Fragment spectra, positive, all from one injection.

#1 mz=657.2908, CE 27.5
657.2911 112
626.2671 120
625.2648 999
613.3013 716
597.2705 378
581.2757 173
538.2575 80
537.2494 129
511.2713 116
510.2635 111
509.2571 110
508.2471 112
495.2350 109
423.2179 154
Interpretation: Likely formula C36H40N4O8 ([M+H]+, ion C36H41N4O8+). Class: Tetrapyrroles and derivatives. Estimated probability 0.90.
Peak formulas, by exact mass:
495.2350 = C27H33N3O6+•
510.2635 = C33H36NO4+
581.2757 = C34H37N4O5+ (C2H4O3 lost)
597.2705 = C34H37N4O6+ (C2H4O2 lost)
613.3013 = C35H41N4O6+ (CO2 lost)
625.2648 = C35H37N4O7+ (CH4O lost)
657.2911 = precursor

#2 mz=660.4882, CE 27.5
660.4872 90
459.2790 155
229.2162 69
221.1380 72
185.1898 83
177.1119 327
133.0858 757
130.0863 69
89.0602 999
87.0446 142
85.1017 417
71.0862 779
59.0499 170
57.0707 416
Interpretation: Likely formula C32H66O12 ([M+NH4]+, ion C32H70NO12+). Estimated probability 0.96.
Peak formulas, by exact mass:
57.0707 = C4H9+
59.0499 = C3H7O+
71.0862 = C5H11+
85.1017 = C6H13+
87.0446 = C4H7O2+
89.0602 = C4H9O2+
133.0858 = C6H13O3+
177.1119 = C8H17O4+
185.1898 = C12H25O+
221.1380 = C10H21O5+
229.2162 = C14H29O2+
459.2790 = C20H43O11+
660.4872 = precursor
Candidates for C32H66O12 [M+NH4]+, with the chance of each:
CCCCCCCCOCC(C)OCC(C)OCCOCCOCCOCCOCCOCCOCCOCCOCCO (in silico) (15%)
CCCCCCCCCCOCCOCCOCCOCCOCCOCCOCCOCCOCCOCCOCCO (3%)
not listed (82%)

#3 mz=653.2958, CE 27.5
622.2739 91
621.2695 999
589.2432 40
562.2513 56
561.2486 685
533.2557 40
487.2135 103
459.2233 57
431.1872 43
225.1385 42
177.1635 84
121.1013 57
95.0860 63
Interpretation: Likely formula C37H40N4O7 ([M+H]+, ion C37H41N4O7+). Estimated probability 0.95.
Peak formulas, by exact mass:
95.0860 = C7H11+
121.1013 = C9H13+
177.1635 = C13H21+
225.1385 = C15H17N2+
459.2233 = C23H31N4O6+
561.2486 = C34H33N4O4+ (C3H8O3 lost)
589.2432 = C35H33N4O5+ (C2H8O2 lost)
621.2695 = C36H37N4O6+ (CH4O lost)
Candidates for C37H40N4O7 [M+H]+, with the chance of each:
C=Cc1c2[nH]c(c1C)C=C1N=C(C(=C(O)C(=O)OC)C3=NC(=CC4=NC(=C2)C(C)=C4CC)C(C)=C3C(=O)OC)C(CCC(=O)OC)C1C (14%)
C=Cc1c(C)c2cc3nc(c4c5nc(cc6[nH]c(cc1[nH]2)c(C)c6CC)C(C)=C5C(=O)OC4(OC)C(=O)OC)C(CCC(=O)OC)C3C (8%)
not listed (78%)

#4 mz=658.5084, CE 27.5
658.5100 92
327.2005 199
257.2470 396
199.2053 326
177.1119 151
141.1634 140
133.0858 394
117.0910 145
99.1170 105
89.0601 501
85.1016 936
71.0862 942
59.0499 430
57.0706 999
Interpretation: Likely formula C33H68O11 ([M+NH4]+, ion C33H72NO11+). Estimated probability 0.91.
Peak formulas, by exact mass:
57.0706 = C4H9+
59.0499 = C3H7O+
71.0862 = C5H11+
85.1016 = C6H13+
89.0601 = C4H9O2+
99.1170 = C7H15+
117.0910 = C6H13O2+
133.0858 = C6H13O3+
141.1634 = C10H21+
177.1119 = C8H17O4+
199.2053 = C13H27O+
257.2470 = C16H33O2+
327.2005 = C14H31O8+
658.5100 = precursor
Candidates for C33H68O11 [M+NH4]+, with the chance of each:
CCCCCCCCCCOCC(C)OCC(C)OCC(C)OCCOCCOCCOCCOCCOCCOCCO (49%)
not listed (51%)

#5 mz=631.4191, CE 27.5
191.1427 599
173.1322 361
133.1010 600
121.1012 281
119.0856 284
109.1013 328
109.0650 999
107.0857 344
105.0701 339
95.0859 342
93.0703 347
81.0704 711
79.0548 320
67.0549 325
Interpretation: Ion C37H59O8+; neutral C37H58O8, RDBE 9; structure open.
Peak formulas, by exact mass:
67.0549 = C5H7+
79.0548 = C6H7+
81.0704 = C6H9+
93.0703 = C7H9+
95.0859 = C7H11+
105.0701 = C8H9+
107.0857 = C8H11+
109.0650 = C7H9O+
109.1013 = C8H13+
119.0856 = C9H11+
121.1012 = C9H13+
133.1010 = C10H13+
173.1322 = C13H17+
191.1427 = C13H19O+

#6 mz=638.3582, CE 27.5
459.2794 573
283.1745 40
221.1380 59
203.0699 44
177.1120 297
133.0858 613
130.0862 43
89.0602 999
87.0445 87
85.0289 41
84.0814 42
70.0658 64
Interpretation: Likely formula C26H52O16 ([M+NH4]+, ion C26H56NO16+). Estimated probability 0.94.
Peak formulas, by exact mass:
85.0289 = C4H5O2+
87.0445 = C4H7O2+
89.0602 = C4H9O2+
133.0858 = C6H13O3+
177.1120 = C8H17O4+
203.0699 = C12H11O3+
221.1380 = C10H21O5+
283.1745 = C12H27O7+
459.2794 = C20H43O11+
Candidates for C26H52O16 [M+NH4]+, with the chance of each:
OCCOCCOCCOCCOCCOCCOCCOCCOCCOCCOC1OC(CO)C(O)C(O)C1O (in silico) (18%)
OCCOCCOCCOCCOCCOCCOCCOCCOCCOCCOCC1OC(O)C(O)C(O)C1O (4%)
not listed (78%)

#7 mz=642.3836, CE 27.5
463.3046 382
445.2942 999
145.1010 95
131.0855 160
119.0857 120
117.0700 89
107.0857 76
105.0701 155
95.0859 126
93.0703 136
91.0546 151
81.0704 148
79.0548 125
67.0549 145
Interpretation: Likely formula C33H52O11 ([M+NH4]+, ion C33H56NO11+). Estimated probability 0.93.
Peak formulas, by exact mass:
67.0549 = C5H7+
79.0548 = C6H7+
81.0704 = C6H9+
91.0546 = C7H7+
93.0703 = C7H9+
95.0859 = C7H11+
105.0701 = C8H9+
107.0857 = C8H11+
117.0700 = C9H9+
119.0857 = C9H11+
131.0855 = C10H11+
145.1010 = C11H13+
445.2942 = C27H41O5+
463.3046 = C27H43O6+

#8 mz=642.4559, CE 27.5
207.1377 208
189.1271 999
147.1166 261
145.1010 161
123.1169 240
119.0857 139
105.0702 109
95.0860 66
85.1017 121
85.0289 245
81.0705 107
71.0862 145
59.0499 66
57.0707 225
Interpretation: Likely formula C35H60O9 ([M+NH4]+, ion C35H64NO9+). Estimated probability 0.99.
Peak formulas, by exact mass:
57.0707 = C4H9+
59.0499 = C3H7O+
71.0862 = C5H11+
81.0705 = C6H9+
85.0289 = C4H5O2+
85.1017 = C6H13+
95.0860 = C7H11+
105.0702 = C8H9+
119.0857 = C9H11+
123.1169 = C9H15+
145.1010 = C11H13+
147.1166 = C11H15+
189.1271 = C13H17O+
207.1377 = C13H19O2+

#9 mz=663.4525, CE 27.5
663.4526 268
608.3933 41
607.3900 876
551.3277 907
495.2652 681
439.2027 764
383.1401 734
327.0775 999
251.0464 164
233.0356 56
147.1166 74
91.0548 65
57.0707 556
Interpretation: Formula C42H63O4P, ion [M+H]+. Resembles Tris(2,4-di-tert-butylphenyl)phosphate (CC(C)(C)c1ccc(OP(=O)(Oc2ccc(C(C)(C)C)cc2C(C)(C)C)Oc2ccc(C(C)(C)C)cc2C(C)(C)C)c(C(C)(C)C)c1) but not peak for peak; possibly an isomer.
Peak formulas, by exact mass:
327.0775 = C18H16O4P+
383.1401 = C22H24O4P+
439.2027 = C26H32O4P+
495.2652 = C30H40O4P+
551.3277 = C34H48O4P+
607.3900 = C38H56O4P+ (C4H8 lost)
663.4526 = precursor

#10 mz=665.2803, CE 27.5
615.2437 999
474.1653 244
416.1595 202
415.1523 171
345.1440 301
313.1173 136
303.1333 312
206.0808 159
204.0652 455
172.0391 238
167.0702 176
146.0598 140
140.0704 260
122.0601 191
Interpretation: Likely formula C34H40N4O10 ([M+H]+, ion C34H41N4O10+). Estimated probability 0.96.
Peak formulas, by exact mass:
122.0601 = C7H8NO+
140.0704 = C7H10NO2+
146.0598 = C9H8NO+
167.0702 = C9H11O3+
172.0391 = C10H6NO2+
204.0652 = C11H10NO3+
206.0808 = C11H12NO3+
303.1333 = C16H19N2O4+
345.1440 = C18H21N2O5+
415.1523 = C24H21N3O4+•
416.1595 = C24H22N3O4+
474.1653 = C26H24N3O6+
615.2437 = C33H35N4O8+ (CH6O2 lost)

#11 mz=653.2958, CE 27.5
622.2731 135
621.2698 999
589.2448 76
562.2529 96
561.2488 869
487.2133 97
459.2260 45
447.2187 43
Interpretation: Likely formula C37H40N4O7 ([M+H]+, ion C37H41N4O7+). Class: Tetrapyrroles and derivatives. Estimated probability 0.97.
Peak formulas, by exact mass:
561.2488 = C34H33N4O4+ (C3H8O3 lost)
589.2448 = C35H33N4O5+ (C2H8O2 lost)
621.2698 = C36H37N4O6+ (CH4O lost)
Candidates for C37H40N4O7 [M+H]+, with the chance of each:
C=Cc1c2[nH]c(c1C)C=C1N=C(C(=C(O)C(=O)OC)C3=NC(=CC4=NC(=C2)C(C)=C4CC)C(C)=C3C(=O)OC)C(CCC(=O)OC)C1C (14%)
C=Cc1c(C)c2cc3nc(c4c5nc(cc6[nH]c(cc1[nH]2)c(C)c6CC)C(C)=C5C(=O)OC4(OC)C(=O)OC)C(CCC(=O)OC)C3C (8%)
not listed (78%)

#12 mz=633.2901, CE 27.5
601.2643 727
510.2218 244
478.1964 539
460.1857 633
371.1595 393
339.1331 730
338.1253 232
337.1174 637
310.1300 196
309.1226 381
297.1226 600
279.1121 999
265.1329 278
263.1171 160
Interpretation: Likely formula C34H40N4O8 ([M+H]+, ion C34H41N4O8+). Class: Tetrapyrroles and derivatives. Estimated probability 0.95.
Peak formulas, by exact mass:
263.1171 = C17H15N2O+
265.1329 = C17H17N2O+
279.1121 = C17H15N2O2+
297.1226 = C17H17N2O3+
309.1226 = C18H17N2O3+
310.1300 = C15H20NO6+
337.1174 = C19H17N2O4+
338.1253 = C19H18N2O4+•
339.1331 = C19H19N2O4+
371.1595 = C20H23N2O5+
460.1857 = C26H26N3O5+
478.1964 = C26H28N3O6+
601.2643 = C33H37N4O7+ (CH4O lost)
Candidates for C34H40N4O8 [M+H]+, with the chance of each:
C=CC1=C(C)C(Cc2[nH]c(C3c4[nH]c(CC5NC(=O)C(C)=C5CCO)c(C)c4C(=O)C3C(=O)OC)c(CCC(=O)O)c2C)NC1=O (45%)
COC(=O)C1C(=O)c2c([nH]c(Cc3[nH]c(C=O)c(C)c3CCO)c2C)C1c1[nH]c(CC2NC(=O)C(C)=C2C)c(C)c1CCC(=O)O (in silico) (3%)
not listed (52%)

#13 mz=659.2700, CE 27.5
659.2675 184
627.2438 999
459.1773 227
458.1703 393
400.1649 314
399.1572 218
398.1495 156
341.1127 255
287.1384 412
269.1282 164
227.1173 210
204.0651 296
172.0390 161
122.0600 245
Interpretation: Likely formula C35H38N4O9 ([M+H]+, ion C35H39N4O9+). Class: Tetrapyrroles and derivatives. Estimated probability 1.00.
Peak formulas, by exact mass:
122.0600 = C7H8NO+
172.0390 = C10H6NO2+
204.0651 = C11H10NO3+
227.1173 = C14H15N2O+
269.1282 = C16H17N2O2+
287.1384 = C16H19N2O3+
341.1127 = C18H17N2O5+
398.1495 = C24H20N3O3+
399.1572 = C24H21N3O3+•
400.1649 = C24H22N3O3+
458.1703 = C26H24N3O5+
459.1773 = C23H27N2O8+
627.2438 = C34H35N4O8+ (CH4O lost)
659.2675 = precursor

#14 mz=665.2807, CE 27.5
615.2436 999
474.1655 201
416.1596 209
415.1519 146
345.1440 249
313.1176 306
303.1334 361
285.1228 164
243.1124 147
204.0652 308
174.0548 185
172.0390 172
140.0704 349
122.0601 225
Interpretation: Likely formula C34H40N4O10 ([M+H]+, ion C34H41N4O10+). Estimated probability 0.97.
Peak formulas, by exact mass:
122.0601 = C7H8NO+
140.0704 = C7H10NO2+
172.0390 = C10H6NO2+
174.0548 = C10H8NO2+
204.0652 = C11H10NO3+
243.1124 = C14H15N2O2+
285.1228 = C16H17N2O3+
303.1334 = C16H19N2O4+
313.1176 = C17H17N2O4+
345.1440 = C18H21N2O5+
415.1519 = C21H23N2O7+
416.1596 = C24H22N3O4+
474.1655 = C26H24N3O6+
615.2436 = C33H35N4O8+ (CH6O2 lost)

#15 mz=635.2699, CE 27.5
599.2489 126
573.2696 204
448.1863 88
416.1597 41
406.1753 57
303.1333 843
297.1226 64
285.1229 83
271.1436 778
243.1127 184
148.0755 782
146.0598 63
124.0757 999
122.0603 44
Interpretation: Likely formula C33H38N4O9 ([M+H]+, ion C33H39N4O9+). Estimated probability 0.96.
Peak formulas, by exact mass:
122.0603 = C7H8NO+
124.0757 = C7H10NO+
146.0598 = C9H8NO+
148.0755 = C9H10NO+
243.1127 = C14H15N2O2+
271.1436 = C16H19N2O2+
285.1229 = C16H17N2O3+
297.1226 = C17H17N2O3+
303.1333 = C16H19N2O4+
406.1753 = C23H24N3O4+
416.1597 = C24H22N3O4+
448.1863 = C25H26N3O5+
573.2696 = C32H37N4O6+ (CH2O3 lost)
599.2489 = C33H35N4O7+ (2 H2O lost)

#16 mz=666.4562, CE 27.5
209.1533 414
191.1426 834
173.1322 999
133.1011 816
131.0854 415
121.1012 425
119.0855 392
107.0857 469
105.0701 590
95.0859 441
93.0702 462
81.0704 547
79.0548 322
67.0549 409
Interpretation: Likely formula C37H60O9 ([M+NH4]+, ion C37H64NO9+). Estimated probability 0.81.
Peak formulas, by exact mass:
67.0549 = C5H7+
79.0548 = C6H7+
81.0704 = C6H9+
93.0702 = C7H9+
95.0859 = C7H11+
105.0701 = C8H9+
107.0857 = C8H11+
119.0855 = C9H11+
121.1012 = C9H13+
131.0854 = C10H11+
133.1011 = C10H13+
173.1322 = C13H17+
191.1426 = C13H19O+
209.1533 = C13H21O2+

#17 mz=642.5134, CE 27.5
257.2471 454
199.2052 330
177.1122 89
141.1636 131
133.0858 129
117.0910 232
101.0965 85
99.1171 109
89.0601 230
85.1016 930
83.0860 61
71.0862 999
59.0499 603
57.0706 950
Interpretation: Likely formula C33H68O10 ([M+NH4]+, ion C33H72NO10+). Class: Organooxygen compounds. Estimated probability 0.98.
Peak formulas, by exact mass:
57.0706 = C4H9+
59.0499 = C3H7O+
71.0862 = C5H11+
83.0860 = C6H11+
85.1016 = C6H13+
89.0601 = C4H9O2+
99.1171 = C7H15+
101.0965 = C6H13O+
117.0910 = C6H13O2+
133.0858 = C6H13O3+
141.1636 = C10H21+
177.1122 = C8H17O4+
199.2052 = C13H27O+
257.2471 = C16H33O2+
Candidates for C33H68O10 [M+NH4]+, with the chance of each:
CCCCCCCCCCOCC(C)OCC(C)OCC(C)OCC(C)OCC(C)OCCOCCOCCOCCO (in silico) (21%)
not listed (79%)

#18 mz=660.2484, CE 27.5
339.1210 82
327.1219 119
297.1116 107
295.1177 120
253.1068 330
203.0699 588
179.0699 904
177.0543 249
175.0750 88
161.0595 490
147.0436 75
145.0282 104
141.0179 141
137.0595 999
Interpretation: Likely formula C29H38O16 ([M+NH4]+, ion C29H42NO16+). Estimated probability 0.99.
Peak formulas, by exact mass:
137.0595 = C8H9O2+
141.0179 = C6H5O4+
145.0282 = C9H5O2+
147.0436 = C9H7O2+
161.0595 = C10H9O2+
175.0750 = C11H11O2+
177.0543 = C10H9O3+
179.0699 = C10H11O3+
203.0699 = C12H11O3+
253.1068 = C13H17O5+
295.1177 = C15H19O6+
297.1116 = C18H17O4+
327.1219 = C19H19O5+

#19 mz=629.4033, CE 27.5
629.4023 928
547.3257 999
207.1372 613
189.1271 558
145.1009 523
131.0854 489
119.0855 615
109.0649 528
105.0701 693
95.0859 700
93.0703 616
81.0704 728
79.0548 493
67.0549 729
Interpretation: Tentative composition C37H57O8+. Estimated probability 0.78.
Peak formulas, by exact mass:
67.0549 = C5H7+
79.0548 = C6H7+
81.0704 = C6H9+
93.0703 = C7H9+
95.0859 = C7H11+
105.0701 = C8H9+
109.0649 = C7H9O+
119.0855 = C9H11+
131.0854 = C10H11+
145.1009 = C11H13+
189.1271 = C13H17O+
207.1372 = C13H19O2+
547.3257 = C31H47O8+ (C6H10 lost)
629.4023 = precursor

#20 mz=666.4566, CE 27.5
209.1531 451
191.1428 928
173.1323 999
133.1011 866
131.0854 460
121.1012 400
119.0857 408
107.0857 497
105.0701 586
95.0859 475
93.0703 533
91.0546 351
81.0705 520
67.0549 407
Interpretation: Likely formula C37H60O9 ([M+NH4]+, ion C37H64NO9+). Estimated probability 0.81.
Peak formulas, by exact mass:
67.0549 = C5H7+
81.0705 = C6H9+
91.0546 = C7H7+
93.0703 = C7H9+
95.0859 = C7H11+
105.0701 = C8H9+
107.0857 = C8H11+
119.0857 = C9H11+
121.1012 = C9H13+
131.0854 = C10H11+
133.1011 = C10H13+
173.1323 = C13H17+
191.1428 = C13H19O+
209.1531 = C13H21O2+

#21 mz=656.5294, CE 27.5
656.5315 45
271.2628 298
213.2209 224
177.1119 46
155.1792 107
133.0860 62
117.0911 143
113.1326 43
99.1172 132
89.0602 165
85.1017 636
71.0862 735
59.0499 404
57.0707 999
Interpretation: Likely formula C34H70O10 ([M+NH4]+, ion C34H74NO10+). Class: Organooxygen compounds. Estimated probability 0.95.
Peak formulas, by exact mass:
57.0707 = C4H9+
59.0499 = C3H7O+
71.0862 = C5H11+
85.1017 = C6H13+
99.1172 = C7H15+
113.1326 = C8H17+
117.0911 = C6H13O2+
155.1792 = C11H23+
213.2209 = C14H29O+
271.2628 = C17H35O2+
656.5315 = precursor
Candidates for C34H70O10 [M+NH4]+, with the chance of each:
CCCCCCCCCCCCOCC(C)OCC(C)OCC(C)OCC(C)OCCOCCOCCOCCOCCO (26%)
CCCCCCCCCCCCCOCC(C)OCC(C)OCC(C)OCCOCCOCCOCCOCCOCCO (6%)
not listed (68%)

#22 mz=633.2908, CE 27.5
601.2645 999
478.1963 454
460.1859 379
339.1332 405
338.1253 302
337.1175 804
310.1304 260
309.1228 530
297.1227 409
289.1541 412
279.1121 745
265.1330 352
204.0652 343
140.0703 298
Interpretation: Likely formula C34H40N4O8 ([M+H]+, ion C34H41N4O8+). Estimated probability 0.93.
Peak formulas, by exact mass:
140.0703 = C7H10NO2+
204.0652 = C11H10NO3+
265.1330 = C17H17N2O+
279.1121 = C17H15N2O2+
289.1541 = C16H21N2O3+
297.1227 = C17H17N2O3+
309.1228 = C18H17N2O3+
310.1304 = C18H18N2O3+•
337.1175 = C19H17N2O4+
338.1253 = C19H18N2O4+•
339.1332 = C19H19N2O4+
460.1859 = C26H26N3O5+
478.1963 = C26H28N3O6+
601.2645 = C33H37N4O7+ (CH4O lost)
Candidates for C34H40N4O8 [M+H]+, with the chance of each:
C=CC1=C(C)C(Cc2[nH]c(C3c4[nH]c(CC5NC(=O)C(C)=C5CCO)c(C)c4C(=O)C3C(=O)OC)c(CCC(=O)O)c2C)NC1=O (45%)
COC(=O)C1C(=O)c2c([nH]c(Cc3[nH]c(C=O)c(C)c3CCO)c2C)C1c1[nH]c(CC2NC(=O)C(C)=C2C)c(C)c1CCC(=O)O (in silico) (3%)
not listed (52%)

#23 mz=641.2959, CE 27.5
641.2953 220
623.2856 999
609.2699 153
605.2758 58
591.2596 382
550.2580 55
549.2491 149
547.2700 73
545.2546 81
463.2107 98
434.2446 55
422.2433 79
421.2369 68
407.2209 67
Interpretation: Likely formula C36H40N4O7 ([M+H]+, ion C36H41N4O7+). Estimated probability 0.96.
Peak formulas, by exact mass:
421.2369 = C27H33O4+
422.2433 = C25H32N3O3+
434.2446 = C26H32N3O3+
549.2491 = C33H33N4O4+ (C3H8O3 lost)
591.2596 = C35H35N4O5+ (CH6O2 lost)
605.2758 = C36H37N4O5+ (2 H2O lost)
609.2699 = C35H37N4O6+ (CH4O lost)
623.2856 = C36H39N4O6+ (H2O lost)
641.2953 = precursor

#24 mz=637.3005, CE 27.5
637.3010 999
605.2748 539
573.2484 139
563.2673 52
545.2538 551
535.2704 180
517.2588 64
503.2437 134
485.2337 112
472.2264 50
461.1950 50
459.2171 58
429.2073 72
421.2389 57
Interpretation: Likely formula C37H40N4O6 ([M+H]+, ion C37H41N4O6+). Estimated probability 0.94.
Peak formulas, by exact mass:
535.2704 = C33H35N4O3+
545.2538 = C34H33N4O3+ (C3H8O3 lost)
573.2484 = C35H33N4O4+ (C2H8O2 lost)
605.2748 = C36H37N4O5+ (CH4O lost)
637.3010 = precursor
Candidates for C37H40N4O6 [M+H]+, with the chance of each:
C=Cc1c(C)c2cc3nc(c(CC(=O)OC)c4nc(cc5[nH]c(cc1[nH]2)c(C)c5CC)C(C)=C4C(=O)OC)C(=CCC(=O)OC)C3C (26%)
C=Cc1c(C)c2cc3nc(c(CCC(=O)OC)c4nc(cc5[nH]c(cc1[nH]2)c(C)c5CC)C(C)=C4C(=O)OC)C(CCC(=O)O)=C3C (3%)
not listed (71%)

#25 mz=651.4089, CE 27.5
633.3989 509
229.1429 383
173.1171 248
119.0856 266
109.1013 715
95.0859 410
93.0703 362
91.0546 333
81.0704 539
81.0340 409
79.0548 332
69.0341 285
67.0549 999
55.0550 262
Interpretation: Ion formula C36H59O10+; adduct and structure open. Estimated probability 0.99.
Peak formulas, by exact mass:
55.0550 = C4H7+
67.0549 = C5H7+
69.0341 = C4H5O+
79.0548 = C6H7+
81.0340 = C5H5O+
81.0704 = C6H9+
91.0546 = C7H7+
93.0703 = C7H9+
95.0859 = C7H11+
109.1013 = C8H13+
119.0856 = C9H11+
173.1171 = C9H17O3+
229.1429 = C12H21O4+
633.3989 = C36H57O9+ (H2O lost)

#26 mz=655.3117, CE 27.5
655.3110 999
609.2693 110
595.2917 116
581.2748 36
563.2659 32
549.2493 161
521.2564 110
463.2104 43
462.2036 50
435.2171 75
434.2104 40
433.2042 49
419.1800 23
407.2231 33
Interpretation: Likely formula C37H42N4O7 ([M+H]+, ion C37H43N4O7+). Class: Tetrapyrroles and derivatives. Estimated probability 0.93.
Peak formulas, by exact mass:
462.2036 = C26H28N3O5+
521.2564 = C32H33N4O3+
549.2493 = C33H33N4O4+
563.2659 = C34H35N4O4+ (C3H8O3 lost)
581.2748 = C34H37N4O5+ (C3H6O2 lost)
595.2917 = C35H39N4O5+ (C2H4O2 lost)
609.2693 = C35H37N4O6+ (C2H6O lost)
655.3110 = precursor

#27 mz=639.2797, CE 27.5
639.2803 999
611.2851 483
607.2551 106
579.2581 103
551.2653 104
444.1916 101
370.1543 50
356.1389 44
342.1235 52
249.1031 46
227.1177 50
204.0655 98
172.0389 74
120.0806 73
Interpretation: Likely formula C36H38N4O7 ([M+H]+, ion C36H39N4O7+). Estimated probability 0.95.
Peak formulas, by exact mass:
120.0806 = C8H10N+
172.0389 = C10H6NO2+
204.0655 = C11H10NO3+
227.1177 = C14H15N2O+
249.1031 = C16H13N2O+
342.1235 = C21H16N3O2+
356.1389 = C22H18N3O2+
370.1543 = C23H20N3O2+
444.1916 = C26H26N3O4+
551.2653 = C33H35N4O4+ (C3H4O3 lost)
607.2551 = C35H35N4O6+ (CH4O lost)
611.2851 = C35H39N4O6+ (CO lost)
639.2803 = precursor

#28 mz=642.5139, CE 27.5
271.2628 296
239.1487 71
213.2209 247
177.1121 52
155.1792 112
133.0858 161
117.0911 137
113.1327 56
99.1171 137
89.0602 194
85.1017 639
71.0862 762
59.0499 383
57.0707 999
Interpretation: Likely formula C33H68O10 ([M+NH4]+, ion C33H72NO10+). Estimated probability 0.98.
Peak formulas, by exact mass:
57.0707 = C4H9+
59.0499 = C3H7O+
71.0862 = C5H11+
85.1017 = C6H13+
89.0602 = C4H9O2+
99.1171 = C7H15+
113.1327 = C8H17+
117.0911 = C6H13O2+
133.0858 = C6H13O3+
155.1792 = C11H23+
177.1121 = C8H17O4+
213.2209 = C14H29O+
239.1487 = C10H23O6+
271.2628 = C17H35O2+
Candidates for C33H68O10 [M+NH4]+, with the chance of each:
CCCCCCCCCCCOCC(C)OCC(C)OCC(C)OCC(C)OCCOCCOCCOCCOCCO (in silico) (18%)
not listed (82%)

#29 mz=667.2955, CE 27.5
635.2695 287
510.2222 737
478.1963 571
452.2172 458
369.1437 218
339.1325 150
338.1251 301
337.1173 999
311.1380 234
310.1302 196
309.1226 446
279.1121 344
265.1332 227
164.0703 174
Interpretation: Likely formula C34H42N4O10 ([M+H]+, ion C34H43N4O10+). Estimated probability 0.94.
Peak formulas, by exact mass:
164.0703 = C9H10NO2+
265.1332 = C17H17N2O+
279.1121 = C17H15N2O2+
309.1226 = C18H17N2O3+
337.1173 = C19H17N2O4+
338.1251 = C16H20NO7+
339.1325 = C16H21NO7+•
369.1437 = C20H21N2O5+
452.2172 = C25H30N3O5+
478.1963 = C26H28N3O6+
510.2222 = C27H32N3O7+
635.2695 = C33H39N4O9+ (CH4O lost)
Candidates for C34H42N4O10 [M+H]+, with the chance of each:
COC(=O)C1C(=O)C2=C(C)C(CC3NC(=O)C(C)=C3CCO)=NC2C1c1[nH]c(CC2NC(=O)C(C(O)CO)=C2C)c(C)c1CCC(=O)O (15%)
not listed (85%)

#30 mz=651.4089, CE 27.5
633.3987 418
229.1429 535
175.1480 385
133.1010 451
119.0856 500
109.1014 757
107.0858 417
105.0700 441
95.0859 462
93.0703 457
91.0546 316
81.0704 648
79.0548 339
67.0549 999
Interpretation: Ion formula C36H59O10+; adduct and structure open. Estimated probability 0.99.
Peak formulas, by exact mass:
67.0549 = C5H7+
79.0548 = C6H7+
81.0704 = C6H9+
91.0546 = C7H7+
93.0703 = C7H9+
95.0859 = C7H11+
105.0700 = C8H9+
107.0858 = C8H11+
109.1014 = C8H13+
119.0856 = C9H11+
133.1010 = C10H13+
175.1480 = C13H19+
229.1429 = C12H21O4+
633.3987 = C36H57O9+ (H2O lost)

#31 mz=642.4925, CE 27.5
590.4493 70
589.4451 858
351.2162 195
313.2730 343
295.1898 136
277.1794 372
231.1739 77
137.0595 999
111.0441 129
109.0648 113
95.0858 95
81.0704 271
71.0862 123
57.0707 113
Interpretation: Likely formula C36H64O8 ([M+NH4]+, ion C36H68NO8+). Estimated probability 0.91.
Peak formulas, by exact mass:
57.0707 = C4H9+
71.0862 = C5H11+
81.0704 = C6H9+
95.0858 = C7H11+
109.0648 = C7H9O+
111.0441 = C6H7O2+
137.0595 = C8H9O2+
231.1739 = C16H23O+
277.1794 = C17H25O3+
295.1898 = C17H27O4+
313.2730 = C19H37O3+
351.2162 = C20H31O5+
589.4451 = C36H61O6+ (2 H2O + NH3 lost)

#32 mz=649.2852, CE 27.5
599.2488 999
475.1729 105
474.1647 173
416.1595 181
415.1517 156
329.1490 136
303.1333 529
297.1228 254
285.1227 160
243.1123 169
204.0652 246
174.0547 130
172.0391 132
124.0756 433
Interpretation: Likely formula C34H40N4O9 ([M+H]+, ion C34H41N4O9+). Estimated probability 0.94.
Peak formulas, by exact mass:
124.0756 = C7H10NO+
172.0391 = C10H6NO2+
174.0547 = C10H8NO2+
204.0652 = C11H10NO3+
243.1123 = C14H15N2O2+
285.1227 = C16H17N2O3+
297.1228 = C17H17N2O3+
303.1333 = C16H19N2O4+
329.1490 = C18H21N2O4+
415.1517 = C21H23N2O7+
416.1595 = C24H22N3O4+
474.1647 = C26H24N3O6+
475.1729 = C23H27N2O9+
599.2488 = C33H35N4O7+ (CH6O2 lost)

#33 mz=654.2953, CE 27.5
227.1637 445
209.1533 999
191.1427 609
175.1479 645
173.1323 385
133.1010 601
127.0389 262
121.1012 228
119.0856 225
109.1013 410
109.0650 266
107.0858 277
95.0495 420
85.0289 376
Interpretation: Likely formula C28H44O16 ([M+NH4]+, ion C28H48NO16+). Estimated probability 0.98.
Peak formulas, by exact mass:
85.0289 = C4H5O2+
95.0495 = C6H7O+
107.0858 = C8H11+
109.0650 = C7H9O+
109.1013 = C8H13+
119.0856 = C9H11+
121.1012 = C9H13+
127.0389 = C6H7O3+
133.1010 = C10H13+
173.1323 = C13H17+
175.1479 = C13H19+
191.1427 = C13H19O+
209.1533 = C13H21O2+
227.1637 = C13H23O3+

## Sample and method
Study organism: Pithecellobium dulce
Mass spectrometer: Q Exactive
Dataset: Reference metabolome of Pithecellobium dulce, several tissues, redundant spectra removed
